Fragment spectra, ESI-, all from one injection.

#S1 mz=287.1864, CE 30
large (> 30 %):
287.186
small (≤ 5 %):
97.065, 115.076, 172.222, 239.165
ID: The ion is C15H27O5-. Estimated probability 0.99. It comes off at 422 s.
Fragment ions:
- 115.076: C6H11O2-
- 239.165: C14H23O3-
- 287.186: precursor

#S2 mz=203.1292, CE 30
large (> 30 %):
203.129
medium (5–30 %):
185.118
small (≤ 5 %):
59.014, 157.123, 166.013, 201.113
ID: The ion is C10H19O4-. Estimated probability 1.00. It comes off at 430 s.
Fragment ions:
- 59.014: C2H3O2-
- 157.123: C9H17O2-
- 185.118: C10H17O3-
- 203.129: precursor

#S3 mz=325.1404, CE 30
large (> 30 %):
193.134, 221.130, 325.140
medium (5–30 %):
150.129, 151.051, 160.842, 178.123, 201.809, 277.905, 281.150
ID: Ion formula probably C15H21N2O6-. Estimated probability 0.51. It comes off at 424 s.
Fragment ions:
- 150.129: C10H16N-
- 151.051: C7H7N2O2-
- 178.123: C11H16NO-
- 193.134: C11H17N2O-
- 221.130: C12H17N2O2-
- 281.150: C14H21N2O4-
- 325.140: precursor

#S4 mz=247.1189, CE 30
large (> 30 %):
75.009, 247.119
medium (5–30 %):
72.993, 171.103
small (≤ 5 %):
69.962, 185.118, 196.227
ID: The ion is C11H19O6-. Class: Hydroxy acids and derivatives. Estimated probability 1.00. It comes off at 417 s.
Fragment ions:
- 72.993: C2HO3-
- 75.009: C2H3O3-
- 171.103: C9H15O3-
- 185.118: C10H17O3-
- 247.119: precursor

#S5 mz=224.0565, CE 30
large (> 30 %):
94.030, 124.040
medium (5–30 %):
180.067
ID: C10H10NO5-; most likely C10H11NO5 as [M-H]-. No structure assigned. Estimated probability 0.93. It comes off at 426 s.
Structure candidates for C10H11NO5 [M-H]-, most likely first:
- 0.13 2-(2-formylpyrrol-1-yl)pentanedioic acid, O=Cc1cccn1C(CCC(=O)O)C(=O)O
- 0.12 O=Cc1ccc(C(=O)O)n1CCCC(=O)O (in silico)
- 0.75 none of these
Fragment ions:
- 94.030: C5H4NO-
- 124.040: C6H6NO2-
- 180.067: C9H10NO3-

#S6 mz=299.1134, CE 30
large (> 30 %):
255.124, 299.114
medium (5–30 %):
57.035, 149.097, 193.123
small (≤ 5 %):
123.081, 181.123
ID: The ion is C14H19O7-. Estimated probability 1.00. It comes off at 425 s.
Fragment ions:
- 57.035: C3H5O-
- 123.081: C8H11O-
- 149.097: C10H13O-
- 181.123: C11H17O2-
- 193.123: C12H17O2-
- 255.124: C13H19O5-
- 299.114: precursor

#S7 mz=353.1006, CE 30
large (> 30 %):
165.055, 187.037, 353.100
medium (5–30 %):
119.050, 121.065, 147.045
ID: The ion is C18H18NaO6-. This ion alone may not settle the call. Estimated probability 0.98. It comes off at 421 s.
Fragment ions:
- 119.050: C8H7O-
- 121.065: C8H9O-
- 147.045: C9H7O2-
- 165.055: C9H9O3-
- 187.037: C9H8NaO3-
- 353.100: precursor

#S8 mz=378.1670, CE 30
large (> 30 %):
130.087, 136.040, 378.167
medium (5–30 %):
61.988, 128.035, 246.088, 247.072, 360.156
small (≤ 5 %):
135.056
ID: Ion formula probably C18H24N3O6-. Estimated probability 0.73. It comes off at 423 s.
Fragment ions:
- 128.035: C5H6NO3-
- 130.087: C6H12NO2-
- 135.056: C7H7N2O-
- 136.040: C7H6NO2-
- 246.088: C12H12N3O3-
- 247.072: C12H11N2O4-
- 360.156: C18H22N3O5-
- 378.167: precursor

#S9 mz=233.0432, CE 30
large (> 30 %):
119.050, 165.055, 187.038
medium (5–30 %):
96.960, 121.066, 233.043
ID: The ion is C10H10NaO5-. This ion alone may not settle the call. Estimated probability 0.98. It comes off at 416 s.
Fragment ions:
- 119.050: C8H7O-
- 121.066: C8H9O-
- 165.055: C9H9O3-
- 187.038: C9H8NaO3-
- 233.043: precursor

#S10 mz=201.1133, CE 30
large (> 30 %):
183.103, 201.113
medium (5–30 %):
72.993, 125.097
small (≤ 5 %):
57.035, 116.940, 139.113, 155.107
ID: The ion is C10H17O4-. Estimated probability 1.00. It comes off at 417 s.
Fragment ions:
- 57.035: C3H5O-
- 72.993: C2HO3-
- 125.097: C8H13O-
- 139.113: C9H15O-
- 155.107: C9H15O2-
- 183.103: C10H15O3-
- 201.113: precursor

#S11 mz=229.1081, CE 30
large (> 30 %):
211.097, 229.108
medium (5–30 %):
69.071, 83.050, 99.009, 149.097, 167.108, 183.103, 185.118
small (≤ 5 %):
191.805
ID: The ion is C11H17O5-. Estimated probability 0.99. It comes off at 424 s.
Fragment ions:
- 69.071: C5H9-
- 83.050: C5H7O-
- 99.009: C4H3O3-
- 149.097: C10H13O-
- 167.108: C10H15O2-
- 183.103: C10H15O3-
- 185.118: C10H17O3-
- 211.097: C11H15O4-
- 229.108: precursor

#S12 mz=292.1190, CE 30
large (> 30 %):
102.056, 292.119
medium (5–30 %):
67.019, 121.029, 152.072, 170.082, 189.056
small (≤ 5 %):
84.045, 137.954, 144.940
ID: C15H18NO5-; most likely C15H19NO5 as [M-H]-. No structure assigned. Estimated probability 0.97. It comes off at 423 s.
Fragment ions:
- 67.019: C4H3O-
- 84.045: C4H6NO-
- 102.056: C4H8NO2-
- 121.029: C7H5O2-
- 152.072: C8H10NO2-
- 170.082: C8H12NO3-
- 189.056: C11H9O3-
- 292.119: precursor

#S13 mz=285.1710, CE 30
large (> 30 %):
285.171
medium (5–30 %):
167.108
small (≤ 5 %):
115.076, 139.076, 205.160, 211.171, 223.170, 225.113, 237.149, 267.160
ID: C15H25O5-; most likely C15H26O5 as [M-H]-. No structure assigned. Estimated probability 0.97. It comes off at 432 s.
Structure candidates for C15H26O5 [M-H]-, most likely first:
- 0.17 CC(C)C1CCC(C(=O)O)C12CC(O)C(C)(O)C(O)C2
- 0.83 none of these
Fragment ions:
- 115.076: C6H11O2-
- 139.076: C8H11O2-
- 167.108: C10H15O2-
- 205.160: C14H21O-
- 211.171: C13H23O2-
- 223.170: C14H23O2-
- 225.113: C12H17O4-
- 237.149: C14H21O3-
- 267.160: C15H23O4-
- 285.171: precursor

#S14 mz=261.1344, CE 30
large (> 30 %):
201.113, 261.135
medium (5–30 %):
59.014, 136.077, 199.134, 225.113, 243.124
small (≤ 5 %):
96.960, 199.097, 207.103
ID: The ion is C12H21O6-. Estimated probability 1.00. It comes off at 425 s.
Fragment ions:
- 59.014: C2H3O2-
- 199.097: C10H15O4-
- 199.134: C11H19O3-
- 201.113: C10H17O4-
- 207.103: C12H15O3-
- 225.113: C12H17O4-
- 243.124: C12H19O5-
- 261.135: precursor

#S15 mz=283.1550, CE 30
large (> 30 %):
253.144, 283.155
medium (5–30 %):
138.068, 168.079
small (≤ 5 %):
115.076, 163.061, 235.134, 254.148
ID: C15H23O5-; most likely C15H24O5 as [M-H]-. No structure assigned. Estimated probability 0.98. It comes off at 422 s.
Fragment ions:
- 115.076: C6H11O2-
- 138.068: C8H10O2-•
- 163.061: C6H11O5-
- 235.134: C14H19O3-
- 253.144: C14H21O4-
- 283.155: precursor

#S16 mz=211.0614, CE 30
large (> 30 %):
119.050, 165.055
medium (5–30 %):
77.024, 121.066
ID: The ion is C10H11O5-. Class: Phenylpropanoic acids. Estimated probability 1.00. It comes off at 429 s.
Fragment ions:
- 77.024: C2H5O3-
- 119.050: C8H7O-
- 121.066: C8H9O-
- 165.055: C9H9O3-

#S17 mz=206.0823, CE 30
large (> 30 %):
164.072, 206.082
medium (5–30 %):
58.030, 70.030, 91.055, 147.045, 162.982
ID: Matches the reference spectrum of N-acetylphenylalanine. Formula C11H13NO3, ion [M-H]-, structure CC(=O)NC(Cc1ccccc1)C(=O)O. A positional isomer or stereoisomer could give the same spectrum. Class: Organic acids and derivatives / Carboxylic acids and derivatives. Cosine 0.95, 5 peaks. It comes off at 428 s.
Fragment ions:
- 58.030: C2H4NO-
- 70.030: C3H4NO-
- 91.055: C7H7- (*Cc1ccccc1)
- 147.045: C9H7O2- (*C(Cc1ccccc1)C(=O)O)
- 164.072: C9H10NO2-
- 206.082: precursor

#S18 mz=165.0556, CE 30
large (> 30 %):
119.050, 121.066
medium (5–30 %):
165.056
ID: The ion is C9H9O3-. Estimated probability 1.00. It comes off at 427 s.
Fragment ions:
- 119.050: C8H7O-
- 121.066: C8H9O-
- 165.056: precursor

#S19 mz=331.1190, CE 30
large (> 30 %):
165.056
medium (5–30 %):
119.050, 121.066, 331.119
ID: The ion is C18H19O6-. Estimated probability 1.00. It comes off at 418 s.
Fragment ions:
- 119.050: C8H7O-
- 121.066: C8H9O-
- 165.056: C9H9O3-
- 331.119: precursor

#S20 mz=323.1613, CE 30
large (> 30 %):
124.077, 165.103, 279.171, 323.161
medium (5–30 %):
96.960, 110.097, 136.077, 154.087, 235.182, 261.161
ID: C16H23N2O5-; most likely C16H24N2O5 as [M-H]-. No structure assigned. Estimated probability 0.85. It comes off at 428 s.
Fragment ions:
- 110.097: C7H12N-
- 124.077: C7H10NO-
- 136.077: C8H10NO-
- 154.087: C8H12NO2-
- 165.103: C9H13N2O-
- 235.182: C14H23N2O-
- 261.161: C15H21N2O2-
- 279.171: C15H23N2O3-
- 323.161: precursor

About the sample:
Instrument: Thermo Scientific Q Exactive Plus
